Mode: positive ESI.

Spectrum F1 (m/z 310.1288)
84.0446 (0.06) = C4H6NO+
107.0857 (0.05) = C8H11+
117.0700 (0.06) = C9H9+
130.0501 (0.06) = C5H8NO3+
135.0806 (1.00) = C9H11O+
142.0501 (0.03)
200.1071 (0.04) = C13H14NO+
218.1177 (0.04)
246.1129 (0.10) = C14H16NO3+ loss of CH2O2 + H2O
264.1233 (0.07) = C14H18NO4+ loss of CH2O2
274.1078 (0.04)
292.1184 (0.13) = C15H18NO5+ loss of H2O
Which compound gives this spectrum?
Ion formula C15H20NO6+; adduct and structure open. Likely class: Carboxylic acids and derivatives. Possibly formed in the source. Elutes at 4.3 min.

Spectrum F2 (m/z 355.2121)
79.0544 (0.06) = C6H7+
81.0701 (0.09) = C6H9+
85.0651 (0.05) = C5H9O+
87.0443 (0.17) = C4H7O2+
93.0701 (0.11) = C7H9+
95.0493 (0.10) = C6H7O+
95.0860 (0.05) = C7H11+
97.0649 (0.06) = C6H9O+
105.0702 (0.07) = C8H9+
107.0857 (0.41) = C8H11+
109.0651 (0.06) = C7H9O+
111.0805 (0.04) = C7H11O+
113.0600 (0.15) = C6H9O2+
117.0703 (0.05) = C9H9+
119.0857 (0.07) = C9H11+
121.1014 (0.11)
130.0500 (0.04)
135.0806 (0.57) = C9H11O+
137.0965 (0.06)
145.1016 (0.05) = C11H13+
149.0968 (0.07) = C10H13O+
163.0756 (1.00) = C10H11O2+
179.0704 (0.05) = C10H11O3+
181.0861 (0.38) = C10H13O3+
292.1194 (0.07)
319.1895 (0.08)
337.2004 (0.05) = C19H29O5+ loss of H2O
355.2116 (0.06) = C19H31O6+ precursor
Best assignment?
Tentative composition C19H31O6+. Elutes at 4.3 min.

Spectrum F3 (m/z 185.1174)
79.0545 (0.08) = C6H7+
81.0701 (0.11) = C6H9+
91.0544 (0.17) = C7H7+ loss of C3H10O3
93.0700 (0.38) = C7H9+ loss of C3H8O3
95.0857 (0.09) = C7H11+ loss of C3H6O3
97.0650 (0.07) = C6H9O+ loss of C4H8O2
99.0442 (0.45) = C5H7O2+ loss of C5H10O
105.0700 (0.04)
107.0857 (0.28) = C8H11+ loss of C2H6O3
109.0650 (0.04)
109.1013 (0.08) = C8H13+ loss of C2H4O3
111.0807 (0.03)
113.0598 (0.03)
121.1013 (0.13)
123.0806 (0.08) = C8H11O+ loss of C2H6O2
125.0963 (0.06) = C8H13O+ loss of C2H4O2
129.0700 (0.05)
131.0857 (1.00) = C10H11+ loss of 3 H2O
137.0963 (0.09)
139.1118 (0.04) = C9H15O+ loss of CH2O2
149.0963 (0.46) = C10H13O+ loss of 2 H2O
155.1068 (0.13) = C9H15O2+ loss of CH2O
167.1069 (0.15) = C10H15O2+ loss of H2O
185.1175 (0.09) = C10H17O3+ precursor
Best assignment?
Ion C10H17O3+, likely [M+H]+ of C10H16O3; structure open. Elutes at 4.3 min.

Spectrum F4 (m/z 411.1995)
225.1101 (0.03) = C10H18NaO4+
237.1462 (0.02) = C12H22NaO3+
265.1794 (0.02)
267.1204 (0.02)
289.1781 (0.02) = C16H26NaO3+
331.1885 (0.18) = C18H28NaO4+ loss of CH4O4
333.1683 (0.07) = C17H26NaO5+ loss of C2H6O3
349.1992 (0.48) = C18H30NaO5+ loss of CH2O3
353.1541 (0.02)
365.1939 (0.03) = C18H30NaO6+ loss of CH2O2
367.2113 (0.05)
375.1790 (0.07)
393.1886 (0.28) = C19H30NaO7+ loss of H2O
411.1993 (1.00) = C19H32NaO8+ precursor
Annotation?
Ion C19H32NaO8+, likely [M+Na]+ of C19H32O8; structure open. Elutes at 4.4 min.

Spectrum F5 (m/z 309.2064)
79.0546 (0.14) = C6H7+
81.0702 (0.49) = C6H9+
85.0650 (0.43) = C5H9O+
93.0701 (0.54) = C7H9+
95.0857 (0.17) = C7H11+
97.0650 (1.00) = C6H9O+
105.0701 (0.19) = C8H9+
107.0857 (0.43) = C8H11+
109.0649 (0.28) = C7H9O+
119.0857 (0.26) = C9H11+
121.1013 (0.46)
127.0755 (0.19) = C7H11O2+
135.0808 (0.14) = C9H11O+
137.0964 (0.24)
145.1013 (0.24) = C11H13+
147.1171 (0.31) = C11H15+
157.1016 (0.17) = C12H13+
163.1117 (0.15) = C11H15O+
165.1277 (0.32) = C11H17O+
175.1120 (0.35) = C12H15O+
183.1379 (0.18) = C11H19O2+
187.1121 (0.33)
205.1228 (0.28) = C13H17O2+
213.1638 (0.14) = C16H21+ loss of C2H8O4
261.1850 (0.14) = C17H25O2+ loss of CH4O2
273.1850 (0.26) = C18H25O2+ loss of 2 H2O
291.1960 (0.44) = C18H27O3+ loss of H2O
309.2058 (0.55) = C18H29O4+ precursor
Identity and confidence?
Ion formula C18H29O4+; adduct and structure open. Elutes at 4.4 min.

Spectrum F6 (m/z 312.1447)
81.0701 (0.09) = C6H9+
84.0446 (0.58) = C4H6NO+
91.0542 (0.16) = C7H7+
93.0699 (0.17) = C7H9+
95.0858 (0.20) = C7H11+
96.0445 (0.24) = C5H6NO+
98.0602 (0.38) = C5H8NO+
107.0857 (0.09) = C8H11+
109.0648 (0.24) = C7H9O+
114.0551 (0.63) = C5H8NO2+
119.0856 (0.76) = C9H11+
121.1013 (0.13)
123.0806 (0.09) = C8H11O+
130.0501 (0.48) = C5H8NO3+
135.0809 (0.16) = C9H11O+
137.0964 (0.50)
142.0501 (0.93) = C6H8NO3+
147.0806 (1.00) = C10H11O+
151.0757 (0.43) = C9H11O2+
165.0913 (0.31) = C10H13O2+
238.1437 (0.14) = C13H20NO3+ loss of C2H2O3
240.1609 (0.09)
248.1284 (0.40) = C14H18NO3+ loss of CH2O2 + H2O
266.1396 (0.20) = C14H20NO4+ loss of CH2O2
276.1245 (0.19)
284.1498 (0.29) = C14H22NO5+ loss of CO
294.1348 (0.41) = C15H20NO5+ loss of H2O
312.1468 (0.29) = C15H22NO6+ precursor
What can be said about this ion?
Ion C15H22NO6+, likely [M+H]+ of C15H21NO6; structure open. Elutes at 4.3 min.

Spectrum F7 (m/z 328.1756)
75.0444 (0.15) = C3H7O2+
84.0446 (0.28) = C4H6NO+
91.0544 (0.06) = C7H7+
93.0700 (0.74) = C7H9+
111.0806 (0.11) = C7H11O+
114.0551 (0.06)
116.0708 (0.42) = C5H10NO2+
121.1013 (0.37)
130.0500 (0.39) = C5H8NO3+
142.0501 (0.07)
144.0657 (0.07) = C6H10NO3+
145.0497 (0.11)
149.0963 (0.06) = C10H13O+
162.0763 (1.00) = C6H12NO4+
174.0763 (0.11)
328.1758 (0.18) = C16H26NO6+ precursor
What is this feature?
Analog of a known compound (CC(=CCNC(CCC(=O)O)C(=O)O)CCC=C(C)C(=O)O); mass difference +14.0157, +CH2. Ion C16H26NO6+, neutral C16H25NO6. Most simply one more CH2 (methylated form or homolog), position undetermined. Elutes at 4.2 min.

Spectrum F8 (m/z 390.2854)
81.0701 (0.15) = C6H9+
93.0701 (0.10) = C7H9+
95.0494 (0.10) = C6H7O+
97.0650 (0.27) = C6H9O+
105.0701 (0.07) = C8H9+
107.0857 (0.08) = C8H11+
109.0650 (0.16) = C7H9O+
109.1013 (0.06) = C8H13+
111.0807 (0.11) = C7H11O+
119.0857 (0.06) = C9H11+
121.1013 (0.27)
127.0756 (0.19) = C7H11O2+
135.0807 (0.09) = C9H11O+
139.1120 (0.23) = C9H15O+
145.1014 (0.08) = C11H13+
153.0912 (0.38) = C9H13O2+
157.1226 (0.21) = C9H17O2+
163.1121 (0.12) = C11H15O+
171.1017 (0.12) = C9H15O3+
193.1228 (0.12) = C12H17O2+
205.1225 (0.15) = C13H17O2+
213.1641 (0.09) = C16H21+
223.1336 (0.09)
261.1855 (0.06) = C17H25O2+
273.1852 (0.24) = C18H25O2+
291.1958 (1.00) = C18H27O3+ loss of C2H13NO3
309.2064 (0.52) = C18H29O4+ loss of C2H11NO2
327.2176 (0.08) = C18H31O5+ loss of C2H9NO
What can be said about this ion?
Ion C20H40NO6+, likely [M+NH4]+ of C20H36O6; structure open. Elutes at 4.2 min.

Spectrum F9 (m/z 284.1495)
79.0546 (0.04) = C6H7+
84.0446 (0.23) = C4H6NO+
93.0700 (0.10) = C7H9+
95.0857 (0.21) = C7H11+
107.0856 (0.06) = C8H11+
109.1013 (0.05) = C8H13+
114.0551 (0.29) = C5H8NO2+
119.0857 (0.27) = C9H11+
125.0963 (0.12) = C8H13O+
130.0501 (0.27) = C5H8NO3+
137.0963 (1.00)
142.0501 (0.53) = C6H8NO3+
156.0656 (0.11) = C7H10NO3+
208.0973 (0.16) = C11H14NO3+ loss of C3H8O2
224.1281 (0.06) = C12H18NO3+ loss of C2H4O2
248.1284 (0.30) = C14H18NO3+ loss of 2 H2O
254.1392 (0.10) = C13H20NO4+ loss of CH2O
266.1391 (0.37) = C14H20NO4+ loss of H2O
284.1498 (0.28) = C14H22NO5+ precursor
Annotation?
Ion formula C14H22NO5+; adduct and structure open. Likely class: Carboxylic acids and derivatives. Elutes at 4.2 min.

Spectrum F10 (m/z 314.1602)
75.0444 (0.15) = C3H7O2+
84.0446 (0.29) = C4H6NO+
91.0544 (0.04) = C7H7+
93.0700 (0.72) = C7H9+
102.0551 (0.19) = C4H8NO2+
111.0806 (0.11) = C7H11O+
114.0552 (0.04)
121.1013 (0.48)
130.0501 (0.48) = C5H8NO3+
139.1119 (0.03) = C9H15O+
142.0502 (0.03)
148.0606 (1.00) = C5H10NO4+ (*NC(CCC(=O)O)C(=O)O)
149.0963 (0.06) = C10H13O+
314.1603 (0.14) = C15H24NO6+ precursor
Annotation?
Level 2: C15H23NO6 | [M+H]+ | N(CC=C(C)CCC=C(C)C(=O)O)C(CCC(=O)O)C(=O)O. Elutes at 4.3 min.

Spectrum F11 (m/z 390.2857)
81.0701 (0.23) = C6H9+
85.0648 (0.10) = C5H9O+
93.0701 (0.25) = C7H9+
95.0493 (0.21) = C6H7O+
97.0650 (0.54) = C6H9O+
107.0857 (0.16) = C8H11+
109.0650 (0.46) = C7H9O+
109.1011 (0.12) = C8H13+
111.0804 (0.11) = C7H11O+
119.0860 (0.12) = C9H11+
121.1013 (0.45)
123.0808 (0.12) = C8H11O+
127.0756 (0.30) = C7H11O2+
135.0806 (0.13) = C9H11O+
137.0961 (0.13)
139.1121 (0.36) = C9H15O+
153.0912 (0.40) = C9H13O2+
157.1225 (0.32) = C9H17O2+
163.1118 (0.15) = C11H15O+
171.1017 (0.15) = C9H15O3+
193.1223 (0.14) = C12H17O2+
205.1225 (0.22) = C13H17O2+
223.1336 (0.15)
261.1842 (0.11)
273.1849 (0.22) = C18H25O2+
291.1956 (0.65) = C18H27O3+ loss of C2H13NO3
309.2063 (1.00) = C18H29O4+ loss of C2H11NO2
327.2161 (0.15) = C18H31O5+ loss of C2H9NO
What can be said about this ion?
Ion C20H40NO6+, likely [M+NH4]+ of C20H36O6; structure open. Elutes at 4.3 min.

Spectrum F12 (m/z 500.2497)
79.0544 (0.17) = C6H7+
81.0702 (0.41) = C6H9+
84.0447 (0.42)
93.0700 (0.35) = C7H9+
95.0493 (0.20) = C6H7O+
105.0701 (0.13) = C8H9+
109.0650 (0.21) = C7H9O+
114.0551 (0.32)
119.0857 (0.11) = C9H11+
121.1014 (0.30)
123.0807 (0.15) = C8H11O+
130.0500 (0.36)
131.0857 (0.12) = C10H11+
133.1012 (0.13) = C10H13+
135.0804 (0.13) = C9H11O+
137.0965 (0.12)
142.0500 (0.33)
148.0606 (0.20)
149.0966 (0.17) = C10H13O+
151.0758 (0.30) = C9H11O2+
156.0658 (1.00) = C7H10NO3+
160.0608 (0.34) = C6H10NO4+
175.1121 (0.13) = C12H15O+
234.1128 (0.16) = C13H16NO3+
238.1084 (0.12) = C12H16NO4+
280.1186 (0.19) = C14H18NO5+
298.1294 (0.19) = C14H20NO6+
326.1596 (0.16) = C16H24NO6+
What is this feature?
Tentative composition C24H38NO10+. Elutes at 4.4 min.

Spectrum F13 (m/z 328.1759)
75.0444 (0.16) = C3H7O2+
81.0702 (0.06) = C6H9+
84.0446 (0.26) = C4H6NO+
91.0543 (0.06) = C7H7+
93.0701 (0.76) = C7H9+
95.0491 (0.04) = C6H7O+
95.0857 (0.04) = C7H11+
97.0647 (0.05)
111.0806 (0.15) = C7H11O+
114.0553 (0.05)
116.0708 (0.41) = C5H10NO2+
121.1014 (0.42)
126.0919 (0.04)
130.0500 (0.38) = C5H8NO3+
135.0809 (0.05)
139.1117 (0.03) = C9H15O+
142.0499 (0.06)
144.0656 (0.08) = C6H10NO3+
145.0497 (0.10)
149.0965 (0.08) = C10H13O+
162.0763 (1.00) = C6H12NO4+
173.0817 (0.05)
236.1286 (0.04)
264.1242 (0.03)
292.1945 (0.04)
310.2032 (0.10)
310.2385 (0.09)
328.1775 (0.21) = C16H26NO6+ precursor
What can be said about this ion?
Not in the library, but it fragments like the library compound (CC(=CCNC(CCC(=O)O)C(=O)O)CCC=C(C)C(=O)O) offset by +14.0157 = +CH2. Formula C16H25NO6, [M+H]+. Reads as one more CH2 (methylated form or homolog). The formula is firmer than the structure. Elutes at 4.3 min.

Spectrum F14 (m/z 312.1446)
84.0446 (0.50) = C4H6NO+
91.0544 (0.23) = C7H7+
93.0701 (0.12) = C7H9+
109.0650 (0.06) = C7H9O+
114.0552 (0.39) = C5H8NO2+
117.0701 (0.05) = C9H9+
119.0857 (0.79) = C9H11+
121.1013 (0.07)
130.0501 (0.27) = C5H8NO3+
135.0806 (0.09) = C9H11O+
137.0963 (0.05)
142.0501 (0.45) = C6H8NO3+
147.0806 (1.00) = C10H11O+
151.0756 (0.06) = C9H11O2+
165.0913 (0.18) = C10H13O2+
202.1231 (0.04) = C13H16NO+
220.0972 (0.07) = C12H14NO3+ loss of C3H8O3
230.1179 (0.04)
248.1286 (0.53) = C14H18NO3+ loss of CH2O2 + H2O
258.1130 (0.03)
276.1234 (0.24) = C15H18NO4+ loss of 2 H2O
294.1341 (0.18) = C15H20NO5+ loss of H2O
312.1452 (0.06) = C15H22NO6+ precursor
What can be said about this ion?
Ion C15H22NO6+, likely [M+H]+ of C15H21NO6; structure open. Elutes at 4.2 min.

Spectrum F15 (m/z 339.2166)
79.0544 (0.14) = C6H7+
81.0701 (0.46) = C6H9+
91.0544 (0.14) = C7H7+
93.0701 (1.00) = C7H9+
95.0858 (0.29) = C7H11+
105.0701 (0.34) = C8H9+
107.0857 (0.49) = C8H11+
111.0806 (0.47) = C7H11O+
119.0857 (0.38) = C9H11+
121.1013 (0.81)
123.1170 (0.22) = C9H15+
131.0858 (0.19) = C10H11+
133.1015 (0.12) = C10H13+
135.1171 (0.13) = C10H15+
137.0963 (0.21)
145.1015 (0.17) = C11H13+
147.1171 (0.52) = C11H15+
149.0963 (0.16) = C10H13O+
151.1120 (0.14) = C10H15O+
153.1277 (0.18) = C10H17O+
159.1171 (0.17) = C12H15+
161.1327 (0.23) = C12H17+
165.1277 (0.48) = C11H17O+
171.1163 (0.13) = C13H15+
175.1121 (0.21) = C12H15O+
183.1383 (0.29) = C11H19O2+
303.1949 (0.19) = C19H27O3+ loss of 2 H2O
321.2065 (0.17) = C19H29O4+ loss of H2O
Which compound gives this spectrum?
Ion C19H31O5+, likely [M+H]+ of C19H30O5; structure open. Elutes at 4.2 min.

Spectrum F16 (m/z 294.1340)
79.0545 (0.04) = C6H7+
84.0447 (0.44) = C4H6NO+
91.0544 (0.22) = C7H7+
93.0702 (0.09) = C7H9+
105.0699 (0.03)
109.0649 (0.04)
114.0552 (0.35) = C5H8NO2+
117.0699 (0.07) = C9H9+
119.0857 (0.72) = C9H11+
121.1015 (0.05)
130.0501 (0.17) = C5H8NO3+
135.0809 (0.09) = C9H11O+
137.0602 (0.03)
137.0964 (0.03)
142.0501 (0.40) = C6H8NO3+
147.0806 (1.00) = C10H11O+
151.0757 (0.08) = C9H11O2+
165.0910 (0.12) = C10H13O2+
220.0973 (0.04) = C12H14NO3+ loss of C3H6O2
248.1286 (0.31) = C14H18NO3+ loss of CH2O2
276.1235 (0.11) = C15H18NO4+ loss of H2O
294.1340 (0.15) = C15H20NO5+ precursor
Best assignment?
Ion formula C15H20NO5+; adduct and structure open. Likely class: Carboxylic acids and derivatives. Co-elutes with F14, which gives this ion as a fragment: possibly formed in the source. Elutes at 4.2 min.

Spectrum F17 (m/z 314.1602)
75.0444 (0.14) = C3H7O2+
84.0446 (0.46) = C4H6NO+
91.0543 (0.05) = C7H7+
93.0700 (0.75) = C7H9+
102.0551 (0.17) = C4H8NO2+
107.0856 (0.04) = C8H11+
109.1013 (0.04)
111.0805 (0.09) = C7H11O+
114.0551 (0.33)
121.0649 (0.10)
121.1013 (0.63)
130.0500 (0.68) = C5H8NO3+
131.0856 (0.16) = C10H11+
137.0962 (0.22)
139.1118 (0.04) = C9H15O+
142.0500 (0.39)
148.0605 (0.88) = C5H10NO4+
149.0963 (1.00) = C10H13O+
167.1068 (0.03) = C10H15O2+
182.0813 (0.10)
250.1440 (0.04)
260.1283 (0.04)
278.1390 (0.29)
296.1496 (0.18)
314.1599 (0.14) = C15H24NO6+ precursor
Best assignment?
Level 3: C15H23NO6 | [M+H]+ | C(=O)(O)C(CCC(=O)O)NCC=C(C)CCC=C(C)C(=O)O or isomer. Elutes at 4.4 min.

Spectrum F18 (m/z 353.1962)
81.0702 (0.32) = C6H9+
85.0650 (0.19) = C5H9O+
93.0701 (0.35) = C7H9+
97.0650 (1.00) = C6H9O+
107.0857 (0.16) = C8H11+
109.0651 (0.28) = C7H9O+
119.0858 (0.15) = C9H11+
121.1014 (0.13)
133.1013 (0.12) = C10H13+
135.0807 (0.14) = C9H11O+
137.0963 (0.12)
145.1014 (0.17) = C11H13+
149.0964 (0.13) = C10H13O+
157.1015 (0.11) = C12H13+
159.1173 (0.12) = C12H15+
161.0960 (0.13) = C11H13O+
179.1070 (0.14) = C11H15O2+
181.0859 (0.13) = C10H13O3+
193.1226 (0.11) = C12H17O2+
203.1069 (0.14) = C13H15O2+
207.1019 (0.17) = C12H15O3+
229.1586 (0.11) = C16H21O+
249.1121 (0.16) = C14H17O4+
305.1752 (0.16) = C18H25O4+ loss of CH4O2
317.1740 (0.17)
323.1859 (0.14) = C18H27O5+ loss of CH2O
335.1849 (0.26) = C19H27O5+ loss of H2O
353.1943 (0.81) = C19H29O6+ precursor
What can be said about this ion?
Tentative composition C19H29O6+. Elutes at 4.4 min.

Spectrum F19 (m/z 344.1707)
81.0700 (0.18) = C6H9+
84.0446 (0.72) = C4H6NO+
93.0702 (0.26) = C7H9+
95.0858 (0.23) = C7H11+
107.0859 (0.18) = C8H11+
109.1014 (0.67) = C8H13+
114.0551 (0.90) = C5H8NO2+
119.0857 (0.99) = C9H11+
121.1014 (0.38)
128.0707 (0.69) = C6H10NO2+
130.0501 (0.40) = C5H8NO3+
137.0963 (0.85)
142.0501 (1.00) = C6H8NO3+
144.0655 (0.28) = C6H10NO3+
147.0806 (0.76) = C10H11O+
149.0965 (0.14) = C10H13O+
151.1120 (0.33) = C10H15O+
155.1070 (0.24) = C9H15O2+
156.0657 (0.47) = C7H10NO3+
165.0912 (0.29) = C10H13O2+
167.1065 (0.21) = C10H15O2+
220.1330 (0.13) = C13H18NO2+
248.1282 (0.56) = C14H18NO3+ loss of C2H8O4
266.1391 (0.13) = C14H20NO4+ loss of C2H6O3
280.1541 (0.38) = C15H22NO4+ loss of CH2O2 + H2O
298.1650 (0.62) = C15H24NO5+ loss of CH2O2
308.1499 (0.15) = C16H22NO5+ loss of 2 H2O
344.1718 (0.54) = C16H26NO7+ precursor
Which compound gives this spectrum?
Ion C16H26NO7+, likely [M+H]+ of C16H25NO7; structure open. Elutes at 4.2 min.

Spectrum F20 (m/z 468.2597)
93.0701 (0.16) = C7H9+
121.1013 (0.07)
152.0708 (0.10) = C8H10NO2+
186.0763 (0.05) = C8H12NO4+
198.0763 (1.00) = C9H12NO4+
284.1497 (0.09) = C14H22NO5+
302.1602 (0.18) = C14H24NO6+
468.2601 (0.25) = C24H38NO8+ precursor
What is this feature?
Tentative composition C24H38NO8+. Elutes at 4.2 min.

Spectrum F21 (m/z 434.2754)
81.0702 (0.12) = C6H9+
85.0650 (0.10) = C5H9O+
93.0699 (0.16) = C7H9+
95.0854 (0.09) = C7H11+
97.0650 (0.21) = C6H9O+
107.0857 (0.10) = C8H11+
109.0649 (0.11) = C7H9O+
121.1013 (0.12)
135.0805 (0.10) = C9H11O+
149.0962 (0.09) = C10H13O+
151.0757 (0.15) = C9H11O2+
153.0913 (0.09) = C9H13O2+
161.0963 (0.12) = C11H13O+
179.0705 (0.16) = C10H11O3+
181.0863 (0.31) = C10H13O3+
189.0911 (0.11) = C12H13O2+
207.1015 (0.15) = C12H15O3+
225.1126 (0.33) = C12H17O4+
249.1125 (0.21)
275.1641 (0.15)
287.1638 (0.09) = C18H23O3+
293.1758 (0.10)
305.1743 (0.16) = C18H25O4+
317.1746 (0.10) = C19H25O4+
323.1855 (0.21) = C18H27O5+
335.1859 (1.00) = C19H27O5+ loss of C2H13NO3
353.1962 (0.67) = C19H29O6+ loss of C2H11NO2
416.2059 (0.09)
Best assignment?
Ion C21H40NO8+, likely [M+NH4]+ of C21H36O8; structure open. Elutes at 4.3 min.

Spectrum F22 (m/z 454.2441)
81.0704 (0.25) = C6H9+
84.0447 (0.35) = C4H6NO+
93.0704 (0.21) = C7H9+
95.0493 (1.00) = C6H7O+
109.0649 (0.53) = C7H9O+
114.0552 (0.38) = C5H8NO2+
119.0854 (0.32) = C9H11+
123.0810 (0.20) = C8H11O+
130.0505 (0.24) = C5H8NO3+
137.0970 (0.25)
142.0501 (0.95) = C6H8NO3+
151.0755 (0.46) = C9H11O2+
159.1175 (0.21) = C12H15+
161.0967 (0.30) = C11H13O+
163.1120 (0.32) = C11H15O+
191.1074 (0.25) = C12H15O2+
203.1068 (0.58) = C13H15O2+
209.1180 (0.23) = C12H17O3+
211.1496 (0.22)
224.0920 (0.50) = C11H14NO4+
229.1604 (0.20)
253.1607 (0.20)
271.1685 (0.43)
289.1801 (0.67) = C18H25O3+
400.2132 (0.26) = C23H30NO5+ loss of 3 H2O
418.2227 (0.31) = C23H32NO6+ loss of 2 H2O
436.2321 (0.30)
454.2422 (1.00) = C23H36NO8+ precursor
Best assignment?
Ion formula C23H36NO8+; adduct and structure open. Elutes at 4.2 min.

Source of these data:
Mass spectrometer: Q Exactive
Method: Q Exactive
Material: 7'-COOH-L-NGG
Run type: standard
Dataset: 220420 PcuspJA EnvMetabOrbi
